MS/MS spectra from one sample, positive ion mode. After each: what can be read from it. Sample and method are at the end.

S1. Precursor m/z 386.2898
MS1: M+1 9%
Tall (over 50%)	386.2901 [C21H40NO5+ (precursor)]
Medium (15 to 50%)	95.0861 [C7H11+]
Short (up to 15%)	327.2174 [C18H31O5+] 183.1745 [C12H23O+] 165.1638 [C12H21+] 145.0498 [C6H9O4+] 144.1019 [C7H14NO2+] 123.1171 [C9H15+] 109.1015 [C8H13+] 97.1017 [C7H13+] 93.0706 85.0291 [C4H5O2+] 84.0813 [C5H10N+] 83.0862 [C6H11+] 81.0705 [C6H9+] 79.0549 [C6H7+] 69.0707 [C5H9+] 67.0550 [C5H7+] 60.0816 [C3H10N+] 55.0551 [C4H7+]
Result: Ion formula C21H40NO5+; adduct and structure open. Class: Fatty Acyls. Estimated probability 1.00. RT 3.3 min.

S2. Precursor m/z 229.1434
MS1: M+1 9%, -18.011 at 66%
Tall (over 50%)	193.1225 [C12H17O2+] 147.1169 [C11H15+]
Medium (15 to 50%)	211.1328 [C12H19O3+] 165.1277 [C11H17O+] 133.1015 [C10H13+] 105.0703 [C8H9+] 91.0550 [C7H7+] 81.0706 [C6H9+] 70.0659
Short (up to 15%)	211.1821 211.1122 209.2048 175.1117 [C12H15O+] 155.0705 [C8H11O3+] 151.1114 151.0751 141.0544 [C7H9O3+] 137.0598 131.0859 123.1171 121.1016 119.0863 116.0710 95.0862 [C7H11+] 95.0496 93.0704 [C7H9+] 86.0970 84.0813 83.0862 81.9490 79.0550 [C6H7+] 71.0500 69.0707 [C5H9+] 67.0550 [C5H7+] 55.0551 [C4H7+]
Result: Formula only (level 4): ion C12H21O4+; adduct uncertain. RT 3.6 min.

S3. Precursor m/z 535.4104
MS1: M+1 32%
Tall (over 50%)	535.4104 [C31H55N2O5+ (precursor)]
Medium (15 to 50%)	499.3893 [C31H51N2O3+] 481.3792 [C31H49N2O2+] 145.1336 [C7H17N2O+] 86.0971 [C5H12N+]
Short (up to 15%)	517.3988 [C31H53N2O4+] 463.3685 422.3380 337.2519 319.2441 300.3665 227.1761 [C12H23N2O2+] 213.1637 209.1326 194.1086 169.1013 157.1010 [C12H13+] 155.0858 145.1010 [C11H13+] 143.0855 [C11H11+] 133.1010 [C10H13+] 131.0855 [C10H11+] 129.0706 128.1073 [C7H14NO+] 119.0858 [C9H11+] 117.0699 107.0859 105.0702 [C8H9+] 95.0860 93.0704 [C7H9+] 91.0549 [C7H7+] 81.0705 [C6H9+] 79.0550 [C6H7+] 72.0450 69.0706 [C5H9+] 67.0550 [C5H7+]
Result: Likely formula C31H54N2O5 ([M+H]+, ion C31H55N2O5+). Class: Steroids and steroid derivatives. Estimated probability 0.79. RT 3.4 min.

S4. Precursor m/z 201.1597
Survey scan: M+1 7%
Tall (over 50%)	201.1598 [C10H21N2O2+ (precursor)] 145.1336 [C7H17N2O+] 86.0971 [C5H12N+]
Medium (15 to 50%)	159.1492 [C8H19N2O+] 142.1227 [C8H16NO+] 128.1072 [C7H14NO+]
Short (up to 15%)	183.1495 [C10H19N2O+] 72.0451 [C3H6NO+] 69.0707 [C5H9+] 60.0452 [C2H6NO+] 57.0344 [C3H5O+]
Result: C10H20N2O2, [M+H]+, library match (level 2). SMILES CCC(=O)NCCCCCNC(C)=O. RT 3.5 min.

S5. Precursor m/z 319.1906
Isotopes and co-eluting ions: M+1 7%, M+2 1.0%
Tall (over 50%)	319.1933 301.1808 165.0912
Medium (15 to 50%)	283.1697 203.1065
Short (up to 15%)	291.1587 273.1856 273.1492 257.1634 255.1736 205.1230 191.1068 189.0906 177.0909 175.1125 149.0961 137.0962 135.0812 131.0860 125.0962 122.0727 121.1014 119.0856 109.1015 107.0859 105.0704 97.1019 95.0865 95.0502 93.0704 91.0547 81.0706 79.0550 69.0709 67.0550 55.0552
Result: No annotation. RT 3.1 min.

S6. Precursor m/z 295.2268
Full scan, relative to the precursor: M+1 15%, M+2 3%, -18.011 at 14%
Tall (over 50%)	295.2277 [C18H31O3+ (precursor)] 277.2161 [C18H29O2+]
Medium (15 to 50%)	277.1800 179.1442 [C12H19O+] 151.1115 [C10H15O+] 95.0863 [C7H11+] 91.0549 [C7H7+] 81.0706 [C6H9+] 79.0548 [C6H7+] 67.0551 [C5H7+]
Short (up to 15%)	277.2503 259.2060 [C18H27O+] 174.1280 163.1123 161.1328 [C12H17+] 149.1322 [C11H17+] 147.1168 [C11H15+] 137.0599 [C8H9O2+] 135.1171 [C10H15+] 133.1017 [C10H13+] 125.0964 [C8H13O+] 121.1016 [C9H13+] 119.0857 [C9H11+] 109.1019 [C8H13+] 107.0861 [C8H11+] 105.0705 [C8H9+] 99.0811 [C6H11O+] 97.1022 95.0498 [C6H7O+] 93.0707 [C7H9+] 83.0863 [C6H11+] 71.0864 [C5H11+] 69.0708 [C5H9+] 57.0708 [C4H9+] 55.0552 [C4H7+] 55.0188
Result: Likely formula C18H30O3 ([M+H]+, ion C18H31O3+). Estimated probability 0.82. RT 3.0 min.

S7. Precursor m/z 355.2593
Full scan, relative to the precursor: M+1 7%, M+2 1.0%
Tall (over 50%)	337.2484 [C19H33N2O3+]
Medium (15 to 50%)	355.2598 [C19H35N2O4+ (precursor)] 295.2382 [C17H31N2O2+] 145.1335 [C7H17N2O+] 128.1072 [C7H14NO+] 86.0971 [C5H12N+]
Short (up to 15%)	278.2117 [C17H28NO2+] 193.1228 105.0704 95.0858 91.0546 81.0705 [C6H9+] 79.0552 72.0454 69.0706 [C5H9+] 67.0552 [C5H7+] 55.0553
Result: Ion formula probably C19H35N2O4+. Estimated probability 0.87. RT 3.1 min.

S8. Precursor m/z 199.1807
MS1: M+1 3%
Tall (over 50%)	199.1805 [C11H23N2O+ (precursor)] 74.0972 [C4H12N+]
Medium (15 to 50%)	100.0762 [C5H10NO+]
Short (up to 15%)	107.8829 86.0970 [C5H12N+] 86.0882 83.0862 72.0451 [C3H6NO+] 55.0552 [C4H7+]
Result: Likely formula C11H22N2O ([M+H]+, ion C11H23N2O+). Class: Organic carbonic acids and derivatives. Estimated probability 0.95. RT 3.1 min.
Structure candidates for C11H22N2O [M+H]+, most likely first: 3-cyclohexyl-1,1-diethylurea, CCN(CC)C(=O)NC1CCCCC1 20%; other 80%

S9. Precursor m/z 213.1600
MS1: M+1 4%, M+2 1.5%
Tall (over 50%)	213.1599 [C11H21N2O2+ (precursor)] 88.0764 [C4H10NO+]
Medium (15 to 50%)	70.0659 [C4H8N+]
Short (up to 15%)	131.0818 [C5H11N2O2+] 119.0494 114.0555 [C5H8NO2+] 91.0546 83.0863 [C6H11+] 70.0295 55.0551 [C4H7+]
Result: Ion formula C11H21N2O2+; adduct and structure open. Class: Oxazinanes. Estimated probability 1.00. RT 3.2 min.

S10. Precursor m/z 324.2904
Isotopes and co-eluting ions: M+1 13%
Tall (over 50%)	324.2897 [C20H38NO2+ (precursor)] 62.0609 [C2H8NO+]
Medium (15 to 50%)	67.0550 [C5H7+]
Short (up to 15%)	307.2635 [C20H35O2+] 306.2797 [C20H36NO+] 265.2532 247.2426 245.2262 217.2527 109.1016 [C8H13+] 95.0860 [C7H11+] 93.0707 91.0549 88.9163 83.0863 81.0704 [C6H9+] 79.0549 [C6H7+] 71.0861 69.0707 [C5H9+] 55.0551 [C4H7+]
Result: Lipid NAE 18:2 (C20H37NO2, [M+H]+); chains and positions are not fixed. Estimated probability 0.98. RT 2.9 min.

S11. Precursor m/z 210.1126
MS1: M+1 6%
Tall (over 50%)	210.1126 [C11H16NO3+ (precursor)] 124.0760 [C7H10NO+]
Medium (15 to 50%)	192.1020 [C11H14NO2+] 164.1070 [C10H14NO+]
Short (up to 15%)	168.1023 165.0914 [C10H13O2+] 138.0913 123.0802 [C8H11O+] 122.0966 111.0684 110.0605 [C6H8NO+] 96.0814 95.0864 [C7H11+] 81.0706 81.0579 79.0549 67.0550 [C5H7+]
Result: Likely formula C11H15NO3 ([M+H]+, ion C11H16NO3+). Estimated probability 0.78. RT 3.3 min.

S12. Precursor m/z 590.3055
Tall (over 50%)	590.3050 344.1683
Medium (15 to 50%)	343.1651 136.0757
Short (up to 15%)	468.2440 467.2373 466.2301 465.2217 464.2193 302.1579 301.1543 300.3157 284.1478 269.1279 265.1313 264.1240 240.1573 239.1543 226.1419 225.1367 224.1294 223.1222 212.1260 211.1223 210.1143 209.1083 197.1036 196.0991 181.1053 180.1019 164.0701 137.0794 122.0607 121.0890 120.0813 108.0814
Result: Not annotated. RT 3.4 min.

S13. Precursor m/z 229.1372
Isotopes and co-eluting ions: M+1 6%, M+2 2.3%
Tall (over 50%)	88.0763 [C4H10NO+]
Medium (15 to 50%)	229.1367 [C11H21N2OS+ (precursor)] 130.0322 [C5H8NOS+]
Short (up to 15%)	142.0691 86.0066 [C3H4NS+] 83.0862 [C6H11+] 70.0659 [C4H8N+] 55.0552 [C4H7+]
Result: Ion formula C11H21N2OS+; adduct and structure open. Class: Oxazinanes. Estimated probability 1.00. RT 3.2 min.

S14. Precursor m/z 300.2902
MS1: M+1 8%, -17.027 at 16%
Tall (over 50%)	62.0609 [C2H8NO+]
Short (up to 15%)	283.2628 [C18H35O2+] 282.2801 [C18H36NO+] 213.0908 193.1393 107.8812 95.0861 [C7H11+] 91.0548 81.0704 [C6H9+] 78.1057 78.0913 71.0863 [C5H11+] 67.0548 [C5H7+] 57.0708 [C4H9+]
Result: Palmitoylethanolamide, C18H37NO2, [M+H]+, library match (level 2). SMILES CCCCCCCCCCCCCCCC(=O)NCCO Lipid shorthand: NAE 16:0. Chain, branch and double-bond positions are not determined. (Organic acids and derivatives / Carboximidic acids and derivatives). RT 2.9 min.

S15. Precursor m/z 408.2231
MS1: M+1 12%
Tall (over 50%)	373.1856 [C18H29O8+] 145.0496 [C6H9O4+] 85.0291 [C4H5O2+]
Medium (15 to 50%)	355.1753 [C18H27O7+] 229.1436 [C12H21O4+] 211.1329 [C12H19O3+] 193.1223 [C12H17O2+] 147.1168 [C11H15+] 127.0391 [C6H7O3+] 97.0290 [C5H5O2+] 91.0548 [C7H7+] 81.0705 [C6H9+] 69.0343 [C4H5O+]
Short (up to 15%)	408.2195 [C18H34NO9+ (precursor)] 390.2715 372.2618 354.2510 337.1643 [C18H25O6+] 175.1113 [C12H15O+] 165.1280 [C11H17O+] 163.0604 [C6H11O5+] 133.1015 [C10H13+] 119.0857 [C9H11+] 109.0289 [C6H5O2+] 105.0702 [C8H9+] 99.0448 [C5H7O2+] 95.0861 [C7H11+] 95.0497 [C6H7O+] 93.0704 [C7H9+] 81.0342 [C5H5O+] 79.0551 [C6H7+] 67.0551 [C5H7+] 61.0293 [C2H5O2+] 57.0343 [C3H5O+] 55.0551 [C4H7+] 53.0394 [C4H5+]
Result: Likely formula C18H30O9 ([M+NH4]+, ion C18H34NO9+). Estimated probability 0.97. RT 3.5 min.

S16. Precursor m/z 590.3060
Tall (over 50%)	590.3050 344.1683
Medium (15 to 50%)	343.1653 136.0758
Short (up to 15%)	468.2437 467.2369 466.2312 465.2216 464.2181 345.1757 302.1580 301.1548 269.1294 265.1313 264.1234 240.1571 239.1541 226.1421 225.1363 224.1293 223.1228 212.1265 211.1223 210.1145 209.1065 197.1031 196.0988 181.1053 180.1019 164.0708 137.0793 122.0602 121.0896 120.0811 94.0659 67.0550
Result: Unassigned. RT 3.3 min.

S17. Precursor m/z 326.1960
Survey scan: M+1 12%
Tall (over 50%)	326.1963 [C17H28NO5+ (precursor)] 308.1856 [C17H26NO4+] 116.0710 [C5H10NO2+] 70.0660 [C4H8N+]
Medium (15 to 50%)	193.1226 [C12H17O2+]
Short (up to 15%)	280.1910 [C16H26NO3+] 262.1805 175.1116 [C12H15O+] 165.1274 147.1170 [C11H15+] 133.1013 [C10H13+] 119.0861 114.0553 105.0703 [C8H9+] 95.0860 [C7H11+] 95.0497 93.0707 91.0549 [C7H7+] 81.0706 [C6H9+] 79.0548 [C6H7+] 67.0551 [C5H7+] 55.0552
Result: Ion formula C17H28NO5+; adduct and structure open. Class: Carboxylic acids and derivatives. Estimated probability 1.00. RT 3.5 min.

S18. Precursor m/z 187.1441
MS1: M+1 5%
Tall (over 50%)	187.1443 [C9H19N2O2+ (precursor)] 145.1337 [C7H17N2O+] 128.1072 [C7H14NO+] 86.0971 [C5H12N+]
Short (up to 15%)	169.1339 [C9H17N2O+] 131.1181 [C6H15N2O+] 114.0917 [C6H12NO+] 72.0452 [C3H6NO+] 69.0707 [C5H9+] 60.0453 [C2H6NO+]
Result: N-(5-acetamidopentyl)acetamide, C9H18N2O2, [M+H]+, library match (level 2). SMILES CC(=O)NCCCCCNC(C)=O. (Organic acids and derivatives > Carboxylic acids and derivatives). RT 3.5 min.

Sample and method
Source: Homo sapiens
Acquired on: Thermo Q Exactive HF hybrid Orbitrap
Clinical group: not peanut allergic (tolerant)
Time: infancy
Material: feces
Run details: chromatography: HILIC; SeQuant ZIC-pHILIC (150 x 2.1 mm,5um); allergic infant: Tolerant infant
Study: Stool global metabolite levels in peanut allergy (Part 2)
